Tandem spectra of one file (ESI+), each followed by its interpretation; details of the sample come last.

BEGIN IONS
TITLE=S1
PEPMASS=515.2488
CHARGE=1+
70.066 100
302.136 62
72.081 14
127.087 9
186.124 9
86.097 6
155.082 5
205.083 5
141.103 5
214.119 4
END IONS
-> Ion C21H35N6O9+, likely [M+H]+ of C21H34N6O9; structure open. Likely class: Carboxylic acids and derivatives. Estimated probability 0.99. tR 3.1 min.
Possible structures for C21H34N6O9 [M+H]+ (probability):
  0.21 CC(C)C(NC(=O)C(N)CC(N)=O)C(=O)N1CCCC1C(=O)NCC(=O)NC(CCC(=O)O)C(=O)O (in silico)
  0.79 other
Peaks:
  m/z 302.136 C12H20N3O6+
  m/z 186.124 C8H16N3O2+
  m/z 155.082 C7H11N2O2+
  m/z 141.103 C7H13N2O+
  m/z 127.087 C6H11N2O+
  m/z 86.097 C5H12N+
  m/z 72.081 C4H10N+
  m/z 70.066 C4H8N+

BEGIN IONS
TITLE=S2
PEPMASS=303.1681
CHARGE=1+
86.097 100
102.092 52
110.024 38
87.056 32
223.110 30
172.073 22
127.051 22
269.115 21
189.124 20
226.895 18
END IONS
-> Ion C12H23N4O5+, likely [M+H]+ of C12H22N4O5; structure open. Estimated probability 1.00. tR 3.1 min.
Peaks:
  m/z 223.110 C11H15N2O3+
  m/z 189.124 C8H17N2O3+
  m/z 127.051 C5H7N2O2+
  m/z 110.024 C5H4NO2+
  m/z 102.092 C5H12NO+
  m/z 87.056 C3H7N2O+
  m/z 86.097 C5H12N+

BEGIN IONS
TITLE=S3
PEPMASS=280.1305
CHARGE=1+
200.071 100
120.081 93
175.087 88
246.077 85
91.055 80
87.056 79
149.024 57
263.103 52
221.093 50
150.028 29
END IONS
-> [M+H]+, C13H17N3O4, NC(=O)CC(N)C(=O)NC(Cc1ccccc1)C(=O)O, asparaginyl-phenylalanine [level 2]. tR 3.1 min.
Peaks:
  m/z 263.103 C13H15N2O4+
  m/z 221.093 C11H13N2O3+ (piece *C(N)C(=O)NC(Cc1ccccc1)C(=O)O)
  m/z 200.071 C12H10NO2+
  m/z 175.087 C10H11N2O+
  m/z 149.024 C8H5O3+
  m/z 120.081 C8H10N+ phenylalanine immonium
  m/z 91.055 C7H7+ benzyl/tropylium
  m/z 87.056 C3H7N2O+

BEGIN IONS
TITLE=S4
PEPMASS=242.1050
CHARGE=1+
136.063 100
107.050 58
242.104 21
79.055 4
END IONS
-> Ion C12H12N5O+, likely [M+H]+ of C12H11N5O; structure open. Likely class: Imidazopyrimidines. Estimated probability 1.00. tR 3.2 min.
Peaks:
  m/z 242.104 precursor
  m/z 136.063 C5H6N5+
  m/z 107.050 C7H7O+
  m/z 79.055 C6H7+

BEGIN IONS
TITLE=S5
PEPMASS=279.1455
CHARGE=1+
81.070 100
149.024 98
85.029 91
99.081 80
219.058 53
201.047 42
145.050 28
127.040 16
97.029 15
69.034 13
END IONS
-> Ion C12H23O7+, likely [M+H]+ of C12H22O7; structure open. Likely class: Organooxygen compounds. Estimated probability 0.99. tR 3.2 min.
Possible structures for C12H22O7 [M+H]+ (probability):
  0.14 OCC1OC(OC2CCC(O)CC2)C(O)C(O)C1O
  0.09 OCC1OC(OC2CCCCC2O)C(O)C(O)C1O (in silico)
  0.77 other
Peaks:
  m/z 149.024 C8H5O3+
  m/z 145.050 C6H9O4+
  m/z 127.040 C6H7O3+
  m/z 99.081 C6H11O+
  m/z 97.029 C5H5O2+
  m/z 85.029 C4H5O2+
  m/z 81.070 C6H9+
  m/z 69.034 C4H5O+

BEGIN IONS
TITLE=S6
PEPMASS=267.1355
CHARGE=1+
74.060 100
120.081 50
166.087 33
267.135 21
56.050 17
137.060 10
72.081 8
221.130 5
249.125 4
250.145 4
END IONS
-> Neutral formula C13H18N2O4 ([M+H]+); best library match H-Thr-Phe-OH, SMILES CC(O)C(N)C(=O)NC(Cc1ccccc1)C(=O)O. tR 3.2 min.
Peaks:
  m/z 267.135 precursor
  m/z 249.125 C13H17N2O3+
  m/z 221.130 C12H17N2O2+
  m/z 166.087 C9H12NO2+ (piece *NC(Cc1ccccc1)C(=O)O)
  m/z 137.060 C8H9O2+
  m/z 120.081 C8H10N+ phenylalanine immonium
  m/z 74.060 C3H8NO+
  m/z 72.081 C4H10N+
  m/z 56.050 C3H6N+

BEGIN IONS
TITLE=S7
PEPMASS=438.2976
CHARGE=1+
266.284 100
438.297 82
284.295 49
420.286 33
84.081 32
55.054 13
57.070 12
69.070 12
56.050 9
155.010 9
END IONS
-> Tentative: LPE O-16:1 (C21H44NO6P, [M+H]+). tR 7.8 min.
Peaks:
  m/z 438.297 precursor
  m/z 420.286 C21H43NO5P+
  m/z 284.295 C18H38NO+
  m/z 266.284 C18H36N+
  m/z 155.010 C3H8O5P+
  m/z 84.081 C5H10N+

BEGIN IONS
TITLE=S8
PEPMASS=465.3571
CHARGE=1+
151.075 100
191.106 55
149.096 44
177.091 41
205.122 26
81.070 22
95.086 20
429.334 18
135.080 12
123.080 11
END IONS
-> Ion C28H49O5+, likely [M+H]+ of C28H48O5; structure open. Estimated probability 0.92. tR 7.8 min.
Possible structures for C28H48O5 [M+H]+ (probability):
  0.13 Cc1c(O)cc2c(c1C)OC(C)(CCCC(C)CCCC(C)(O)CCC(O)C(C)(C)O)CC2 (in silico)
  0.03 Cc1cc(O)c(C)c(CCC(C)(O)CCCC(C)CCCC(C)CCCC(C)C(=O)O)c1O (in silico)
  0.84 other
Peaks:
  m/z 429.334 C28H45O3+
  m/z 205.122 C13H17O2+
  m/z 191.106 C12H15O2+
  m/z 177.091 C11H13O2+
  m/z 151.075 C9H11O2+
  m/z 149.096 C10H13O+
  m/z 135.080 C9H11O+
  m/z 123.080 C8H11O+
  m/z 95.086 C7H11+
  m/z 81.070 C6H9+

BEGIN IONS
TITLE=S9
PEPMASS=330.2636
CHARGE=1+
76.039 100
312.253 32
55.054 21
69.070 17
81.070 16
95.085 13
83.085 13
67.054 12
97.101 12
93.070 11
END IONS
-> Neutral formula C18H35NO4 ([M+H]+); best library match 3-hydroxyhexadecanoyl glycine, SMILES C(=O)(CC(O)CCCCCCCCCCCCC)NCC(=O)O. Chain isomers are possible. tR 7.8 min.
Peaks:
  m/z 312.253 C18H34NO3+
  m/z 97.101 C7H13+
  m/z 95.085 C7H11+
  m/z 93.070 C7H9+
  m/z 83.085 C6H11+
  m/z 81.070 C6H9+
  m/z 76.039 C2H6NO2+
  m/z 69.070 C5H9+
  m/z 67.054 C5H7+
  m/z 55.054 C4H7+

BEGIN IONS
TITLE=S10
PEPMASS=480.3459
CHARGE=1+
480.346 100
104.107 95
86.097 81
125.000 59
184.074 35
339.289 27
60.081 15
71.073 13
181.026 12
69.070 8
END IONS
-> Composition C24H51NO6P+; not identified further. Estimated probability 1.00. tR 7.9 min.
Peaks:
  m/z 480.346 precursor
  m/z 339.289 C21H39O3+
  m/z 184.074 C5H15NO4P+
  m/z 181.026 C5H10O5P+
  m/z 125.000 C2H6O4P+
  m/z 104.107 C5H14NO+
  m/z 86.097 C5H12N+
  m/z 69.070 C5H9+
  m/z 60.081 C3H10N+

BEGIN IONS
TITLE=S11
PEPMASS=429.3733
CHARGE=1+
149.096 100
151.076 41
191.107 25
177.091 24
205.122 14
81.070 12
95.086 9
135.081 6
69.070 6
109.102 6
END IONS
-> Composition C29H49O2+; not identified further. Estimated probability 0.99. tR 7.9 min.
Peaks:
  m/z 205.122 C13H17O2+
  m/z 191.107 C12H15O2+
  m/z 177.091 C11H13O2+
  m/z 151.076 C9H11O2+
  m/z 149.096 C10H13O+
  m/z 135.081 C9H11O+
  m/z 109.102 C8H13+
  m/z 95.086 C7H11+
  m/z 81.070 C6H9+
  m/z 69.070 C5H9+

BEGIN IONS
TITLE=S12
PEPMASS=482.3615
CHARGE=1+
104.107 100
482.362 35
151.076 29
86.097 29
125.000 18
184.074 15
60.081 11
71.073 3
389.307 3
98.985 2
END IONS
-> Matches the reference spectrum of LPC O-16:0: C24H52NO6P, ion [M+H]+. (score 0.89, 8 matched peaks). tR 7.9 min.
Peaks:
  m/z 482.362 precursor
  m/z 184.074 C5H15NO4P+
  m/z 125.000 C2H6O4P+
  m/z 104.107 C5H14NO+
  m/z 86.097 C5H12N+
  m/z 60.081 C3H10N+

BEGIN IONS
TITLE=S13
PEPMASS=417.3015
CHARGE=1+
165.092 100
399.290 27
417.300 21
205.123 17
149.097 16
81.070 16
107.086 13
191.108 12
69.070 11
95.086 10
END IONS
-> Composition C26H41O4+; not identified further. Estimated probability 1.00. tR 8.0 min.
Peaks:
  m/z 417.300 precursor
  m/z 399.290 C26H39O3+
  m/z 205.123 C13H17O2+
  m/z 191.108 C12H15O2+
  m/z 165.092 C10H13O2+
  m/z 149.097 C10H13O+
  m/z 107.086 C8H11+
  m/z 95.086 C7H11+
  m/z 81.070 C6H9+
  m/z 69.070 C5H9+

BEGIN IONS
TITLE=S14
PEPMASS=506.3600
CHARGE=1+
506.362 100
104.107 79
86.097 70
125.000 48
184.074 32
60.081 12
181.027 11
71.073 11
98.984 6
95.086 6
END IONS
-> Ion C26H53NO6P+, likely [M+H]+ of C26H52NO6P; structure open. Likely class: Glycerophospholipids. Estimated probability 0.94. tR 8.0 min.
Peaks:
  m/z 506.362 precursor
  m/z 184.074 C5H15NO4P+
  m/z 125.000 C2H6O4P+
  m/z 104.107 C5H14NO+
  m/z 98.984 H4O4P+
  m/z 95.086 C7H11+
  m/z 86.097 C5H12N+
  m/z 60.081 C3H10N+

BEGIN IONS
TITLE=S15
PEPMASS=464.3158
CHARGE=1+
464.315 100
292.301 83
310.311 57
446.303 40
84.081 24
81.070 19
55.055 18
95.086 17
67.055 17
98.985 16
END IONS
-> Tentative: LPE O-18:2 (C23H46NO6P, [M+H]+). The chain is known only by its carbons and double bonds. tR 8.0 min.
Peaks:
  m/z 464.315 precursor
  m/z 446.303 C23H45NO5P+
  m/z 310.311 C20H40NO+
  m/z 292.301 C20H38N+
  m/z 98.985 H4O4P+
  m/z 95.086 C7H11+
  m/z 84.081 C5H10N+
  m/z 81.070 C6H9+

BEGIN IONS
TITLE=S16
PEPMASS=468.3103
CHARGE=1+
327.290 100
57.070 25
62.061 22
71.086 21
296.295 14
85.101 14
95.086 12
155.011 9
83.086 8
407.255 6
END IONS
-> LPE 17:0, C22H46NO7P, [M+H]+; lysophosphatidylethanolamine by its class-specific fragments. tR 8.0 min.
Peaks:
  m/z 407.255 C20H40O6P+
  m/z 327.290 C20H39O3+
  m/z 296.295 C19H38NO+
  m/z 155.011 C3H8O5P+
  m/z 95.086 C7H11+
  m/z 85.101 C6H13+
  m/z 83.086 C6H11+
  m/z 71.086 C5H11+
  m/z 62.061 C2H8NO+
  m/z 57.070 C4H9+

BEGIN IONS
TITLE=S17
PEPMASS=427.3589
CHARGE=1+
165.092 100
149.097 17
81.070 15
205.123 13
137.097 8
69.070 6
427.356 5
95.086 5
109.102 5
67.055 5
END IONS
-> Composition C29H47O2+; not identified further. Likely class: Prenol lipids. Estimated probability 1.00. tR 8.1 min.
Possible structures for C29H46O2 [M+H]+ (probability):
  0.46 CC(C)=CCCC(C)=CCCC(C)CCCC1(C)CCc2c(C)c(O)c(C)c(C)c2O1
  0.06 CC(C)=CCCC(C)=CCCC(C)=CCCC(C)CCc1c(C)c(O)c(C)c(C)c1O
  0.48 other
Peaks:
  m/z 427.356 precursor
  m/z 205.123 C13H17O2+
  m/z 165.092 C10H13O2+
  m/z 149.097 C10H13O+
  m/z 137.097 C9H13O+
  m/z 109.102 C8H13+
  m/z 95.086 C7H11+
  m/z 81.070 C6H9+
  m/z 69.070 C5H9+
  m/z 67.055 C5H7+

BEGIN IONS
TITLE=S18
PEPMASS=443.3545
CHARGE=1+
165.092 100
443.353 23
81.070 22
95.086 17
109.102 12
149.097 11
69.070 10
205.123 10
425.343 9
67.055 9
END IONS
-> Composition C29H47O3+; not identified further. Likely class: Prenol lipids. Estimated probability 1.00. tR 8.1 min.
Peaks:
  m/z 443.353 precursor
  m/z 425.343 C29H45O2+
  m/z 205.123 C13H17O2+
  m/z 165.092 C10H13O2+
  m/z 149.097 C10H13O+
  m/z 109.102 C8H13+
  m/z 95.086 C7H11+
  m/z 81.070 C6H9+
  m/z 69.070 C5H9+
  m/z 67.055 C5H7+

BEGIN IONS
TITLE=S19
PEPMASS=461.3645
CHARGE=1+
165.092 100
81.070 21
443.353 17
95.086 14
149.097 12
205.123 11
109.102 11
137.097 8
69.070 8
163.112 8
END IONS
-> Composition C29H49O4+; not identified further. Estimated probability 1.00. tR 8.1 min.
Peaks:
  m/z 443.353 C29H47O3+
  m/z 205.123 C13H17O2+
  m/z 165.092 C10H13O2+
  m/z 163.112 C11H15O+
  m/z 149.097 C10H13O+
  m/z 137.097 C9H13O+
  m/z 109.102 C8H13+
  m/z 95.086 C7H11+
  m/z 81.070 C6H9+
  m/z 69.070 C5H9+

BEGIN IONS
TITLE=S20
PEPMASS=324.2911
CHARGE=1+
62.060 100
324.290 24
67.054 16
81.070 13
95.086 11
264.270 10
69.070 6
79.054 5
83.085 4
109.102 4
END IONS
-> Lipid NAE 18:2 (C20H37NO2, [M+H]+); chains and positions are not fixed. Estimated probability 0.97. tR 8.2 min.
Peaks:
  m/z 324.290 precursor
  m/z 264.270 C18H34N+
  m/z 95.086 C7H11+
  m/z 81.070 C6H9+
  m/z 79.054 C6H7+
  m/z 69.070 C5H9+
  m/z 67.054 C5H7+
  m/z 62.060 C2H8NO+

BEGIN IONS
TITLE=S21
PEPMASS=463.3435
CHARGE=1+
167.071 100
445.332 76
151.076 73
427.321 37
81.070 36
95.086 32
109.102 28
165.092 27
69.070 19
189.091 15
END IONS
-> Composition C28H47O5+; not identified further. Likely class: Prenol lipids. Estimated probability 0.99. tR 8.2 min.
Peaks:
  m/z 445.332 C28H45O4+
  m/z 427.321 C28H43O3+
  m/z 189.091 C12H13O2+
  m/z 167.071 C9H11O3+
  m/z 165.092 C10H13O2+
  m/z 151.076 C9H11O2+
  m/z 109.102 C8H13+
  m/z 95.086 C7H11+
  m/z 81.070 C6H9+
  m/z 69.070 C5H9+

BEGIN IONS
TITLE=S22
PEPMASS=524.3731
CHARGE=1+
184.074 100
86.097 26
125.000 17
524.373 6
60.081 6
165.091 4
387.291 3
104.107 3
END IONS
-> [M+H]+ of LPC 18:0, C26H54NO7P (rule-based lipid annotation). tR 8.2 min.
Peaks:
  m/z 524.373 precursor
  m/z 184.074 C5H15NO4P+
  m/z 165.091 C10H13O2+
  m/z 125.000 C2H6O4P+
  m/z 86.097 C5H12N+
  m/z 60.081 C3H10N+

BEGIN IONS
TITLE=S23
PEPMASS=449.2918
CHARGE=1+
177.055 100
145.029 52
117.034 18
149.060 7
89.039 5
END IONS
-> Ion C26H41O6+, likely [M+H]+ of C26H40O6; structure open. Likely class: Cinnamic acids and derivatives. Estimated probability 1.00. tR 8.2 min.
Possible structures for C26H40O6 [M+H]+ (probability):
  0.48 16-feruloyloxypalmitic acid, COc1cc(C=CC(=O)OCCCCCCCCCCCCCCCC(=O)O)ccc1O
  0.03 COC(=O)CCCCCCCCCCCCCCOC(=O)C=Cc1ccc(O)c(OC)c1 (in silico)
  0.49 other
Peaks:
  m/z 177.055 C10H9O3+
  m/z 149.060 C9H9O2+
  m/z 145.029 C9H5O2+
  m/z 117.034 C8H5O+
  m/z 89.039 C7H5+

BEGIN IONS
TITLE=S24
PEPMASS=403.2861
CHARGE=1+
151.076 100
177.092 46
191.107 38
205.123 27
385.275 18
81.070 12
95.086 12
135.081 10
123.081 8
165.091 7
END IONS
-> Composition C25H39O4+; not identified further. Likely class: Prenol lipids. Estimated probability 0.99. tR 8.3 min.
Peaks:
  m/z 385.275 C25H37O3+
  m/z 205.123 C13H17O2+
  m/z 191.107 C12H15O2+
  m/z 177.092 C11H13O2+
  m/z 165.091 C10H13O2+
  m/z 151.076 C9H11O2+
  m/z 135.081 C9H11O+
  m/z 123.081 C8H11O+
  m/z 95.086 C7H11+
  m/z 81.070 C6H9+

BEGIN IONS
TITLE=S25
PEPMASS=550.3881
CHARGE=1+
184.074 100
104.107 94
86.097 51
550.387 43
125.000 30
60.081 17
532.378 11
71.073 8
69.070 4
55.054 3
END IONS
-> Fragments are those of a lysophosphatidylcholine. Mass fits LPC 20:1, C28H56NO7P, as [M+H]+. tR 8.4 min.
Peaks:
  m/z 550.387 precursor
  m/z 532.378 C28H55NO6P+
  m/z 184.074 C5H15NO4P+
  m/z 125.000 C2H6O4P+
  m/z 104.107 C5H14NO+
  m/z 86.097 C5H12N+
  m/z 60.081 C3H10N+

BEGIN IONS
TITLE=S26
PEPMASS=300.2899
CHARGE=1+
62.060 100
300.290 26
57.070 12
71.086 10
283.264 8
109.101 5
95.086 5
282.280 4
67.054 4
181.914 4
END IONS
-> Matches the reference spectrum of Palmitoylethanolamide. Formula C18H37NO2, ion [M+H]+, structure CCCCCCCCCCCCCCCC(=O)NCCO. Chain, branch and double-bond positions are not determined. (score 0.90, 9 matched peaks). tR 8.5 min.
Peaks:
  m/z 300.290 precursor
  m/z 283.264 C18H35O2+
  m/z 282.280 C18H36NO+
  m/z 109.101 C8H13+
  m/z 95.086 C7H11+
  m/z 71.086 C5H11+
  m/z 67.054 C5H7+
  m/z 62.060 C2H8NO+
  m/z 57.070 C4H9+

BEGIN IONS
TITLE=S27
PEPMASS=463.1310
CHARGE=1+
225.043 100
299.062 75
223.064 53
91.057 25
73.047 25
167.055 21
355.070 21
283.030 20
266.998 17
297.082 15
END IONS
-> Composition C23H22F3N2O3S+; not identified further. Estimated probability 0.92. tR 8.5 min.
Peaks:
  m/z 91.057 C4H11S+

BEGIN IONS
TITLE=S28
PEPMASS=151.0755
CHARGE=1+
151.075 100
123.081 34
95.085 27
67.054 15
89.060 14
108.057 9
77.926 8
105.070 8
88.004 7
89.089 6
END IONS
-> Composition C9H11O2+; not identified further. Possibly formed in the source. Estimated probability 0.92. tR 8.5 min.
Peaks:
  m/z 151.075 precursor
  m/z 123.081 C8H11O+
  m/z 105.070 C8H9+
  m/z 95.085 C7H11+
  m/z 67.054 C5H7+

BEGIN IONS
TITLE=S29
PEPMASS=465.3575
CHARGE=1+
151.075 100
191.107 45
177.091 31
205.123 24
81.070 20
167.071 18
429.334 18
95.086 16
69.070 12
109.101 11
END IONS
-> Ion C28H49O5+, likely [M+H]+ of C28H48O5; structure open. Estimated probability 0.89. tR 8.5 min.
Possible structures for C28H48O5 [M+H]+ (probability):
  0.13 Cc1c(O)cc2c(c1C)OC(C)(CCCC(C)CCCC(C)(O)CCC(O)C(C)(C)O)CC2 (in silico)
  0.03 Cc1cc(O)c(C)c(CCC(C)(O)CCCC(C)CCCC(C)CCCC(C)C(=O)O)c1O (in silico)
  0.84 other
Peaks:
  m/z 429.334 C28H45O3+
  m/z 205.123 C13H17O2+
  m/z 191.107 C12H15O2+
  m/z 177.091 C11H13O2+
  m/z 167.071 C9H11O3+
  m/z 151.075 C9H11O2+
  m/z 109.101 C8H13+
  m/z 95.086 C7H11+
  m/z 81.070 C6H9+
  m/z 69.070 C5H9+

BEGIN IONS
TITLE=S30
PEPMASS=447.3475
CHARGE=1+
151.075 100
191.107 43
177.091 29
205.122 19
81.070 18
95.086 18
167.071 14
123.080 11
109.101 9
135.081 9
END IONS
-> Composition C28H47O4+; not identified further. Estimated probability 0.99. tR 8.5 min.
Peaks:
  m/z 205.122 C13H17O2+
  m/z 191.107 C12H15O2+
  m/z 177.091 C11H13O2+
  m/z 167.071 C9H11O3+
  m/z 151.075 C9H11O2+
  m/z 135.081 C9H11O+
  m/z 123.080 C8H11O+
  m/z 109.101 C8H13+
  m/z 95.086 C7H11+
  m/z 81.070 C6H9+

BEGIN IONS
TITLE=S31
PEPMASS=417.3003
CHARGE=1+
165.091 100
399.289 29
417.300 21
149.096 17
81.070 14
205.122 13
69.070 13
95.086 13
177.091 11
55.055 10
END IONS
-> Composition C26H41O4+; not identified further. Likely class: Prenol lipids. Estimated probability 1.00. tR 8.5 min.
Peaks:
  m/z 417.300 precursor
  m/z 399.289 C26H39O3+
  m/z 205.122 C13H17O2+
  m/z 177.091 C11H13O2+
  m/z 165.091 C10H13O2+
  m/z 149.096 C10H13O+
  m/z 95.086 C7H11+
  m/z 81.070 C6H9+
  m/z 69.070 C5H9+
  m/z 55.055 C4H7+

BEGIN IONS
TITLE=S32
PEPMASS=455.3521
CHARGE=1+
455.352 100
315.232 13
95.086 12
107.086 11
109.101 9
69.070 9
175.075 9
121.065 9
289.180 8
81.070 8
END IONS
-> Composition C30H47O3+; not identified further. Estimated probability 1.00. tR 8.6 min.
Peaks:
  m/z 455.352 precursor
  m/z 315.232 C21H31O2+
  m/z 289.180 C18H25O3+
  m/z 175.075 C11H11O2+
  m/z 121.065 C8H9O+
  m/z 109.101 C8H13+
  m/z 107.086 C8H11+
  m/z 95.086 C7H11+
  m/z 81.070 C6H9+
  m/z 69.070 C5H9+

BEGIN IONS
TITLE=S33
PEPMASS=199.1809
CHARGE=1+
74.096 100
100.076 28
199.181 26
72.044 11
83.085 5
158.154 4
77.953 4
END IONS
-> Ion C11H23N2O+, likely [M+H]+ of C11H22N2O; structure open. Likely class: Organic carbonic acids and derivatives. Estimated probability 0.96. tR 8.6 min.
Possible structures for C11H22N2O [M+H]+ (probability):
  0.20 3-cyclohexyl-1,1-diethylurea, CCN(CC)C(=O)NC1CCCCC1
  0.80 other
Peaks:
  m/z 199.181 precursor
  m/z 158.154 C9H20NO+
  m/z 100.076 C5H10NO+
  m/z 83.085 C6H11+
  m/z 74.096 C4H12N+
  m/z 72.044 C3H6NO+

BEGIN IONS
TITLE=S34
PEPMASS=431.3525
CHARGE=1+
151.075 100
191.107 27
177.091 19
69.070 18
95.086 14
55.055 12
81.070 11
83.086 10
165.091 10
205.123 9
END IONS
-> Composition C28H47O3+; not identified further. Likely class: Prenol lipids. Estimated probability 1.00. tR 8.6 min.
Peaks:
  m/z 205.123 C13H17O2+
  m/z 191.107 C12H15O2+
  m/z 177.091 C11H13O2+
  m/z 165.091 C10H13O2+
  m/z 151.075 C9H11O2+
  m/z 95.086 C7H11+
  m/z 83.086 C6H11+
  m/z 81.070 C6H9+
  m/z 69.070 C5H9+
  m/z 55.055 C4H7+

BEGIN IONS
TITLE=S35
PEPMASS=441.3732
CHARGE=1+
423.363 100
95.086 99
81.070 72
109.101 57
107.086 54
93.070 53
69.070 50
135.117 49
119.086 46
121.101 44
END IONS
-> Composition C30H49O2+; not identified further. Likely class: Steroids and steroid derivatives. Estimated probability 1.00. tR 8.6 min.
Peaks:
  m/z 423.363 C30H47O+
  m/z 135.117 C10H15+
  m/z 121.101 C9H13+
  m/z 119.086 C9H11+
  m/z 109.101 C8H13+
  m/z 107.086 C8H11+
  m/z 95.086 C7H11+
  m/z 93.070 C7H9+
  m/z 81.070 C6H9+
  m/z 69.070 C5H9+

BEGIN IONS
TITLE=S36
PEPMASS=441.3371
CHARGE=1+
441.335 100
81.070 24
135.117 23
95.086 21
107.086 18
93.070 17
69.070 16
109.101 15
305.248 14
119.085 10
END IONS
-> Composition C29H45O3+; not identified further. Likely class: Steroids and steroid derivatives. Estimated probability 1.00. tR 8.6 min.
Peaks:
  m/z 441.335 precursor
  m/z 305.248 C20H33O2+
  m/z 135.117 C10H15+
  m/z 119.085 C9H11+
  m/z 109.101 C8H13+
  m/z 107.086 C8H11+
  m/z 95.086 C7H11+
  m/z 93.070 C7H9+
  m/z 81.070 C6H9+
  m/z 69.070 C5H9+

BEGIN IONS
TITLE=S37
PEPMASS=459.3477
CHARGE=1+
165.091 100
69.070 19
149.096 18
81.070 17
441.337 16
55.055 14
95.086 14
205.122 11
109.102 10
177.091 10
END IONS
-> Ion C29H47O4+, likely [M+H]+ of C29H46O4; structure open. Likely class: Prenol lipids. Estimated probability 0.72. tR 8.6 min.
Possible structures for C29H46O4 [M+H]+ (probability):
  0.14 CC(=CCCC(C)CCCC(C)CCCC1(C)CCc2c(C)c(O)c(C)c(C)c2O1)C(=O)O (in silico)
  0.10 Cc1c(C)c2c(c(C=O)c1O)CCC(C)(C(=O)CCC(C)CCCC(C)CCCC(C)C)O2
  0.76 other
Peaks:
  m/z 441.337 C29H45O3+
  m/z 205.122 C13H17O2+
  m/z 177.091 C11H13O2+
  m/z 165.091 C10H13O2+
  m/z 149.096 C10H13O+
  m/z 109.102 C8H13+
  m/z 95.086 C7H11+
  m/z 81.070 C6H9+
  m/z 69.070 C5H9+
  m/z 55.055 C4H7+

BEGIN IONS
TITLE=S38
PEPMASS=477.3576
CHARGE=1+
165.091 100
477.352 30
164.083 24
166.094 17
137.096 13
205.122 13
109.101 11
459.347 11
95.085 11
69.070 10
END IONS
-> Ion formula probably C29H49O5+. Likely class: Prenol lipids. Estimated probability 0.85. tR 8.7 min.
Peaks:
  m/z 459.347 C29H47O4+
  m/z 205.122 C13H17O2+
  m/z 165.091 C10H13O2+
  m/z 137.096 C9H13O+
  m/z 109.101 C8H13+
  m/z 95.085 C7H11+
  m/z 69.070 C5H9+

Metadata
Organism: Mus musculus
Acquired on: Q Exactive
Title: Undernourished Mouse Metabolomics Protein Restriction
